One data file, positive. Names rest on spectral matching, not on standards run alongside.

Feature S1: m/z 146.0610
over 40% | 91.0543 [C7H7+ (loss of C2HNO)] 118.0647 [C8H8N+ (loss of CO)]
10 to 40% | 117.0605
up to 10% | 79.0549 [C6H7+ (loss of C3HNO)] 92.0603 101.0245 104.0483 105.0658 109.1052 115.0502 116.0619 119.0687 130.0788 132.0559 146.0628
Call: Ion formula C9H8NO+; adduct and structure open. RT 2.4 min.

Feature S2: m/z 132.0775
over 40% | 90.0546 [C3H8NO2+ (loss of CH2N2)] 132.0766 [C4H10N3O2+ (precursor)]
10 to 40% | 86.0955 91.0610 96.0023 102.9699 120.9807
up to 10% | 84.0454 84.9603 86.9927 87.0809 90.9641 114.0672 [C4H8N3O+ (loss of H2O)] 123.0136 129.0710
Call: Likely formula C4H9N3O2 ([M+H]+, ion C4H10N3O2+). RT 0.9 min.
Structure candidates for C4H9N3O2 [M+H]+, most likely first: Creatine, CN(CC(=O)O)C(=N)N 39%; other 61%

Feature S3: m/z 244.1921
over 40% | 93.0709 [C7H9+ (loss of C6H17NO3)] 226.1820 [C13H24NO2+ (loss of H2O)]
10 to 40% | 79.0549 [C6H7+ (loss of C7H19NO3)] 81.0719 83.0449 83.0859 [C6H11+ (loss of C7H15NO3)] 84.0835 91.0532 [C7H7+ (loss of C6H19NO3)] 95.0857 [C7H11+ (loss of C6H15NO3)] 96.0828 [C6H10N+ (loss of C7H16O3)] 97.0643 [C6H9O+ (loss of C7H17NO2)] 107.0864 [C8H11+ (loss of C5H15NO3)] 108.0900 121.1034 124.1133 [C8H14N+ (loss of C5H12O3)] 125.0981 [C8H13O+ (loss of C5H13NO2)] 131.0850 [C10H11+ (loss of C3H15NO3)] 149.1349 172.0872 180.1713 181.1795 183.1479 198.1861 [C12H24NO+ (loss of CH2O2)] 208.1724 [C13H22NO+ (loss of 2 H2O)] 227.1692
up to 10% | 109.0663 [C7H9O+ (loss of C6H17NO2)] 111.0864 119.0864 [C9H11+ (loss of C4H15NO3)] 126.1000 142.1414 164.1053 173.1276 181.1498 205.1345 210.1941 215.0338
Call: Ion formula C13H26NO3+; adduct and structure open. RT 2.5 min.

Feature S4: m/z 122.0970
over 40% | 80.0493 [C5H6N+ (loss of C3H6)] 107.0737
10 to 40% | 79.0525 81.0536 95.0827 96.0467 96.0898 97.0081 105.0459 105.0701 [C8H9+ (loss of NH3)] 106.0256 122.0970 [C8H12N+ (precursor)]
Call: Likely formula C8H11N ([M+H]+, ion C8H12N+). RT 2.3 min.
Structure candidates for C8H11N [M+H]+, most likely first: 2,4-Dimethylaniline, Cc1ccc(N)c(C)c1 15%; other 85%

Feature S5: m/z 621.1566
over 40% | 92.0500 [C6H6N+] 108.0451 [C6H6NO+] 156.0776 [C6H10N3O2+] 311.0831
10 to 40% | 86.0967 [C5H12N+] 110.0602 [C6H8NO+] 154.0623 [C6H8N3O2+] 156.0121 [C6H6NO2S+] 184.0749 245.1048 312.0843
up to 10% | 80.0492 84.0804 91.0560 93.0554 98.9862 99.0556 104.1076 [C5H14NO+] 109.0471 110.0352 120.0553 [C6H6N3+] 124.0499 124.9997 125.0573 126.0660 127.0507 [C5H7N2O2+] 129.1048 141.0540 155.0701 157.0823 173.0596 185.0777 218.0235 230.0834 313.0792 618.3419
Call: Ion formula C24H29N8O8S2+; adduct and structure open. RT 2.5 min.

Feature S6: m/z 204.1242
over 40% | 85.0281 [C4H5O2+ (loss of C5H13NO2)] 174.9867 204.1236 [C9H18NO4+ (precursor)]
10 to 40% | 84.0805 [C5H10N+ (loss of C4H8O4)] 156.9768
up to 10% | 79.0550 [C6H7+ (loss of C3H11NO4)] 86.0311 87.0216 89.0080 101.0101 105.0032 112.0476 121.0336 123.0093 123.0292 130.9457 133.0384 135.9936 138.1042 138.9637 144.0476 144.1010 [C7H14NO2+ (loss of C2H4O2)] 148.9621 157.9730 158.9708 159.0306 166.0024 175.0452 175.9888 176.9760 177.0247 178.9952 181.9776 181.9953 184.0138 198.0007
Call: Ion formula C9H18NO4+; adduct and structure open. RT 0.4 min.

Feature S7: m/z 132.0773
over 40% | 90.0548 [C3H8NO2+ (loss of CH2N2)] 132.0769 [C4H10N3O2+ (precursor)]
10 to 40% | 87.0556 [C3H7N2O+ (loss of CH3NO)]
up to 10% | 86.0716 86.0957 87.0799 91.0586 114.0665 [C4H8N3O+ (loss of H2O)] 115.0499 [C4H7N2O2+ (loss of NH3)] 123.0144
Call: Neutral formula C4H9N3O2 ([M+H]+); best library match Creatine, SMILES CN(CC(=O)O)C(=N)N. Stereochemistry is not determined. RT 0.3 min.

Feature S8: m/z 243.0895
over 40% | 172.0880 [C10H10N3+ (loss of C2HNO2)] 198.0661 [C11H8N3O+ (loss of CH3NO)] 216.0782 [C11H10N3O2+ (loss of HCN)] 243.0905 [C12H11N4O2+ (precursor)]
10 to 40% | 103.0548 [C8H7+ (loss of C4H4N4O2)] 105.0459 116.0537 118.0638 [C8H8N+ (loss of C4H3N3O2)] 130.0670 [C9H8N+ (loss of C3H3N3O2)] 145.0779 [C9H9N2+ (loss of C3H2N2O2)] 157.0659 170.0735 173.0908 200.0830 [C11H10N3O+ (loss of HNCO)]
up to 10% | 79.0542 81.0338 81.0689 83.0617 91.0560 [C7H7+ (loss of C5H4N4O2)] 93.0696 95.0857 97.0657 104.0600 119.0644 119.0868 123.0800 128.0502 132.0340 146.0746 161.0154 168.0577 182.0720 186.1257 192.0858 199.0673 217.0848
Call: C12H10N4O2, [M+H]+: lumichrome or an isomer (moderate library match). Cc1cc2nc3[nH]c(=O)[nH]c(=O)c3nc2cc1C. RT 2.4 min.

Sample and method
Sample origin: Mus musculus
Mass spectrometer: maXis
This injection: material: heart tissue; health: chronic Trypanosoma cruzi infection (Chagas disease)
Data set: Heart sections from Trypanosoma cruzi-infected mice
